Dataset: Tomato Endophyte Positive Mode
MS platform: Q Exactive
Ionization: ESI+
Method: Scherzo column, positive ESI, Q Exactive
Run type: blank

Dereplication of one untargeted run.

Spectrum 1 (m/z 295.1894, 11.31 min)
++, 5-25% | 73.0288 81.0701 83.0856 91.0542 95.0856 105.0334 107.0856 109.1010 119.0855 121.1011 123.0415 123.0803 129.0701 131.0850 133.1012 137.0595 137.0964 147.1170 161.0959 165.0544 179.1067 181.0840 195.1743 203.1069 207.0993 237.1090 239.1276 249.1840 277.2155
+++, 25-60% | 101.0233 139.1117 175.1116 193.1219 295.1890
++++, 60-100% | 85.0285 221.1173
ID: Ion C17H27O4+, likely [M+H]+ of C17H26O4; structure open. (p = 0.84).
Fragment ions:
- 73.0288 C3H5O2+
- 81.0701 C6H9+
- 83.0856 C6H11+
- 85.0285 C4H5O2+
- 91.0542 C7H7+
- 95.0856 C7H11+
- 101.0233 C4H5O3+
- 105.0334 C7H5O+
- 107.0856 C8H11+
- 109.1010 C8H13+
- 119.0855 C9H11+
- 121.1011 C9H13+
- 123.0803 C8H11O+
- 129.0701 C10H9+
- 131.0850 C10H11+
- 133.1012 C10H13+
- 137.0595 C8H9O2+
- 137.0964 C9H13O+
- 139.1117 C9H15O+
- 147.1170 C11H15+
- 161.0959 C11H13O+
- 165.0544 C9H9O3+
- 175.1116 C12H15O+
- 179.1067 C11H15O2+
- 193.1219 C12H17O2+
- 195.1743 C13H23O+
- 221.1173 C13H17O3+ (C4H10O lost)
- 239.1276 C13H19O4+ (C4H8 lost)
- 249.1840 C16H25O2+ (CH2O2 lost)
- 295.1890 C17H27O4+ precursor

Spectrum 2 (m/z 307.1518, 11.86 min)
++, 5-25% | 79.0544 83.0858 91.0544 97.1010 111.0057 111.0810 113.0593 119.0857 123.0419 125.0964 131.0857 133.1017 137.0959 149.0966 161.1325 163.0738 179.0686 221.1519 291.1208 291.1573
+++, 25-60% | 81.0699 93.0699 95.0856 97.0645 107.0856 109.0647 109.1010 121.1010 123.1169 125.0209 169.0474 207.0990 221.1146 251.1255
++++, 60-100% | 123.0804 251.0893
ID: Ion formula C15H24NaO5+; adduct and structure open. This ion alone may not settle the call. (p = 0.93).
Fragment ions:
- 79.0544 C6H7+
- 81.0699 C6H9+
- 83.0858 C6H11+
- 91.0544 C7H7+
- 93.0699 C7H9+
- 95.0856 C7H11+
- 97.0645 C6H9O+
- 97.1010 C7H13+
- 107.0856 C8H11+
- 109.0647 C7H9O+
- 109.1010 C8H13+
- 111.0057 C3H4NaO3+
- 111.0810 C7H11O+
- 113.0593 C6H9O2+
- 119.0857 C9H11+
- 121.1010 C9H13+
- 123.0419 C5H8NaO2+
- 123.0804 C8H11O+
- 123.1169 C9H15+
- 125.0209 C4H6NaO3+
- 125.0964 C8H13O+
- 131.0857 C10H11+
- 133.1017 C10H13+
- 137.0959 C9H13O+
- 149.0966 C10H13O+
- 161.1325 C12H17+
- 163.0738 C8H12NaO2+
- 169.0474 C6H10NaO4+
- 179.0686 C8H12NaO3+
- 207.0990 C10H16NaO3+
- 221.1146 C11H18NaO3+ (C4H6O2 lost)
- 221.1519 C12H22NaO2+ (C3H2O3 lost)
- 251.0893 C11H16NaO5+ (C4H8 lost)
- 251.1255 C12H20NaO4+ (C3H4O lost)
- 291.1208 C14H20NaO5+ (CH4 lost)

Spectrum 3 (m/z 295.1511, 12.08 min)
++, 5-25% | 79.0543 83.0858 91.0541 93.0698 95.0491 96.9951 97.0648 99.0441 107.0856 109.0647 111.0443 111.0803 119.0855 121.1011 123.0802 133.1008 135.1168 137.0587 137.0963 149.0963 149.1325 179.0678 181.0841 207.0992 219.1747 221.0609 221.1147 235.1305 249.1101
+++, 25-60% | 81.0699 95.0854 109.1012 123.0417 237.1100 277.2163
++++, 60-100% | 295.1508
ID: Ion formula C14H24NaO5+; adduct and structure open. This ion alone may not settle the call. (p = 0.91).
Fragment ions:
- 79.0543 C6H7+
- 81.0699 C6H9+
- 83.0858 C6H11+
- 91.0541 C7H7+
- 93.0698 C7H9+
- 95.0491 C6H7O+
- 95.0854 C7H11+
- 97.0648 C6H9O+
- 99.0441 C5H7O2+
- 107.0856 C8H11+
- 109.0647 C7H9O+
- 109.1012 C8H13+
- 111.0443 C6H7O2+
- 111.0803 C7H11O+
- 119.0855 C9H11+
- 121.1011 C9H13+
- 123.0417 C5H8NaO2+
- 123.0802 C8H11O+
- 133.1008 C10H13+
- 135.1168 C10H15+
- 137.0587 C8H9O2+
- 137.0963 C9H13O+
- 149.0963 C10H13O+
- 149.1325 C11H17+
- 179.0678 C8H12NaO3+
- 181.0841 C8H14NaO3+
- 207.0992 C10H16NaO3+ (C4H8O2 lost)
- 221.1147 C11H18NaO3+ (C3H6O2 lost)
- 235.1305 C12H20NaO3+ (C2H4O2 lost)
- 237.1100 C11H18NaO4+ (C3H6O lost)
- 249.1101 C12H18NaO4+ (C2H6O lost)
- 295.1508 C14H24NaO5+ precursor

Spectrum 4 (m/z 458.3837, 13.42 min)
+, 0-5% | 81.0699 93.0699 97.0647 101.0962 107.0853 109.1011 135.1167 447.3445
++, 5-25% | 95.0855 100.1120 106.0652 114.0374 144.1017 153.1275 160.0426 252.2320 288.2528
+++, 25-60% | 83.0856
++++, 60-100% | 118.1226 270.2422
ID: Ion C26H52NO5+, likely [M+H]+ of C26H51NO5; structure open. Class: Fatty Acyls. (p = 0.97).
Fragment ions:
- 83.0856 C6H11+
- 95.0855 C7H11+
- 97.0647 C6H9O+
- 100.1120 C6H14N+
- 106.0652 C7H8N+
- 118.1226 C6H16NO+
- 144.1017 C7H14NO2+
- 153.1275 C10H17O+
- 252.2320 C16H30NO+
- 270.2422 C16H32NO2+
- 288.2528 C16H34NO3+

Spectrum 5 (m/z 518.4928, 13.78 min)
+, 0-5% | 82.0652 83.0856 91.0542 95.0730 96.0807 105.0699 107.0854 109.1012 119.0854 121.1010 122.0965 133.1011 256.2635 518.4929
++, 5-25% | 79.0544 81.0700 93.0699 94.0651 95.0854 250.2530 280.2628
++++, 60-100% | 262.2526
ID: Ion C34H64NO2+, likely [M+H-H2O]+ of C34H65NO3; structure open. (p = 0.94).
Fragment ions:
- 79.0544 C6H7+
- 81.0700 C6H9+
- 82.0652 C5H8N+
- 91.0542 C7H7+
- 93.0699 C7H9+
- 94.0651 C6H8N+
- 95.0854 C7H11+
- 250.2530 C17H32N+
- 262.2526 C18H32N+
- 280.2628 C18H34NO+
- 518.4929 C34H64NO2+ precursor

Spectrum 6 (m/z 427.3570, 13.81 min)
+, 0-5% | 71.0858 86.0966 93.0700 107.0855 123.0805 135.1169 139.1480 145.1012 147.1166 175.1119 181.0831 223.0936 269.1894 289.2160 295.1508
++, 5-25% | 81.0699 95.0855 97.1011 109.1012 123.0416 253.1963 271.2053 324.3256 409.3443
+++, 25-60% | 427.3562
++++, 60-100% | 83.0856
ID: Ion formula C29H47O2+; adduct and structure open. Class: Steroids and steroid derivatives. (p = 1.00).
Fragment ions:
- 71.0858 C5H11+
- 81.0699 C6H9+
- 83.0856 C6H11+
- 95.0855 C7H11+
- 97.1011 C7H13+
- 109.1012 C8H13+
- 139.1480 C10H19+
- 175.1119 C12H15O+
- 269.1894 C19H25O+
- 271.2053 C19H27O+
- 427.3562 C29H47O2+ precursor

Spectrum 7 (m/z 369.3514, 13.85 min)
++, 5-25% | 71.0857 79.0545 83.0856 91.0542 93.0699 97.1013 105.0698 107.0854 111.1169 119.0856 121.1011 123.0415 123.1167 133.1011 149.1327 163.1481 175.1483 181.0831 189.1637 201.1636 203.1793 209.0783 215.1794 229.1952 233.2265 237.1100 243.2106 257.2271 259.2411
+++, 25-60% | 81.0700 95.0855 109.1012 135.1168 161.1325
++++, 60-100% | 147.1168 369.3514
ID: Ion formula C27H45+; adduct and structure open. Class: Steroids and steroid derivatives. (p = 1.00).
Fragment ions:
- 71.0857 C5H11+
- 79.0545 C6H7+
- 81.0700 C6H9+
- 83.0856 C6H11+
- 91.0542 C7H7+
- 93.0699 C7H9+
- 95.0855 C7H11+
- 97.1013 C7H13+
- 105.0698 C8H9+
- 107.0854 C8H11+
- 109.1012 C8H13+
- 111.1169 C8H15+
- 119.0856 C9H11+
- 121.1011 C9H13+
- 123.1167 C9H15+
- 133.1011 C10H13+
- 135.1168 C10H15+
- 147.1168 C11H15+
- 149.1327 C11H17+
- 161.1325 C12H17+
- 163.1481 C12H19+
- 175.1483 C13H19+
- 189.1637 C14H21+
- 201.1636 C15H21+
- 203.1793 C15H23+
- 215.1794 C16H23+
- 229.1952 C17H25+
- 233.2265 C17H29+
- 243.2106 C18H27+
- 257.2271 C19H29+
- 259.2411 C19H31+
- 369.3514 C27H45+ precursor

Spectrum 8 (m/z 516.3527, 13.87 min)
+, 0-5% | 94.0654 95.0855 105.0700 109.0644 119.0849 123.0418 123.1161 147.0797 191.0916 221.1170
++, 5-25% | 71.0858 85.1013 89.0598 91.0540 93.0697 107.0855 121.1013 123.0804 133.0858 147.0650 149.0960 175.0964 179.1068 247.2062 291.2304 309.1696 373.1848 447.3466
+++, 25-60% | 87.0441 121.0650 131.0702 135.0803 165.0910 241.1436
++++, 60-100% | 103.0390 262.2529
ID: Ion formula C27H50NO8+; adduct and structure open. (p = 0.99).
Fragment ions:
- 71.0858 C5H11+
- 85.1013 C6H13+
- 87.0441 C4H7O2+
- 91.0540 C7H7+
- 93.0697 C7H9+
- 95.0855 C7H11+
- 103.0390 C4H7O3+
- 105.0700 C8H9+
- 107.0855 C8H11+
- 109.0644 C7H9O+
- 119.0849 C9H11+
- 121.0650 C8H9O+
- 121.1013 C9H13+
- 123.0804 C8H11O+
- 131.0702 C6H11O3+
- 135.0803 C9H11O+
- 147.0650 C6H11O4+
- 149.0960 C10H13O+
- 165.0910 C10H13O2+
- 175.0964 C8H15O4+
- 179.1068 C11H15O2+
- 241.1436 C13H21O4+
- 247.2062 C17H27O+
- 262.2529 C18H32N+
- 373.1848 C18H29O8+

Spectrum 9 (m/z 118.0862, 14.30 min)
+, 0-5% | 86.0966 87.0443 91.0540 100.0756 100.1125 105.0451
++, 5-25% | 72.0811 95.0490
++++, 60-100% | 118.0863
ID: Ion formula C5H12NO2+; adduct and structure open. Class: Carboxylic acids and derivatives. (p = 1.00).
Fragment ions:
- 72.0811 C4H10N+ (CH2O2 lost)
- 87.0443 C4H7O2+ (CH5N lost)
- 100.0756 C5H10NO+ (H2O lost)
- 118.0863 C5H12NO2+ precursor

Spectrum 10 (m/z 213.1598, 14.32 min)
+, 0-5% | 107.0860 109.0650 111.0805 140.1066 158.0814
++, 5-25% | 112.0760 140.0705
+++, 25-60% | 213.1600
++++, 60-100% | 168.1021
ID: Ion formula C11H21N2O2+; adduct and structure open. (p = 1.00).
Fragment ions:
- 111.0805 C7H11O+
- 112.0760 C6H10NO+
- 140.0705 C7H10NO2+ (C4H11N lost)
- 168.1021 C9H14NO2+ (C2H7N lost)
- 213.1600 C11H21N2O2+ precursor

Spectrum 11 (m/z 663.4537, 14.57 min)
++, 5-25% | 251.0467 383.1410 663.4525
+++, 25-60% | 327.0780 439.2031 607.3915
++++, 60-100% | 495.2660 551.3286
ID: Putatively Tris(2,4-di-tert-butylphenyl)phosphate (C42H63O4P, [M+H]+): CC(C)(C)c1ccc(OP(=O)(Oc2ccc(C(C)(C)C)cc2C(C)(C)C)Oc2ccc(C(C)(C)C)cc2C(C)(C)C)c(C(C)(C)C)c1.
Fragment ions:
- 383.1410 C22H24O4P+
- 439.2031 C26H32O4P+
- 495.2660 C30H40O4P+
- 551.3286 C34H48O4P+
- 607.3915 C38H56O4P+ (C4H8 lost)
- 663.4525 C42H64O4P+ precursor

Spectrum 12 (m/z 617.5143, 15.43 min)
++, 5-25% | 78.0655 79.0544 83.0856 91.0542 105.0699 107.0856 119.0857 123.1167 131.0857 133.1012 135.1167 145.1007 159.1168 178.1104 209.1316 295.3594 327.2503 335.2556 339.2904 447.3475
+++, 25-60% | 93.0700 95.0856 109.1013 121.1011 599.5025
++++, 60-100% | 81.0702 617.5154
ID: Tentative composition C39H69O5+. (p = 0.70).
Fragment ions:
- 79.0544 C6H7+
- 81.0702 C6H9+
- 83.0856 C6H11+
- 91.0542 C7H7+
- 93.0700 C7H9+
- 95.0856 C7H11+
- 105.0699 C8H9+
- 107.0856 C8H11+
- 109.1013 C8H13+
- 119.0857 C9H11+
- 121.1011 C9H13+
- 123.1167 C9H15+
- 131.0857 C10H11+
- 133.1012 C10H13+
- 135.1167 C10H15+
- 145.1007 C11H13+
- 159.1168 C12H15+
- 209.1316 C16H17+
- 447.3475 C28H47O4+
- 599.5025 C39H67O4+ (H2O lost)
- 617.5154 C39H69O5+ precursor
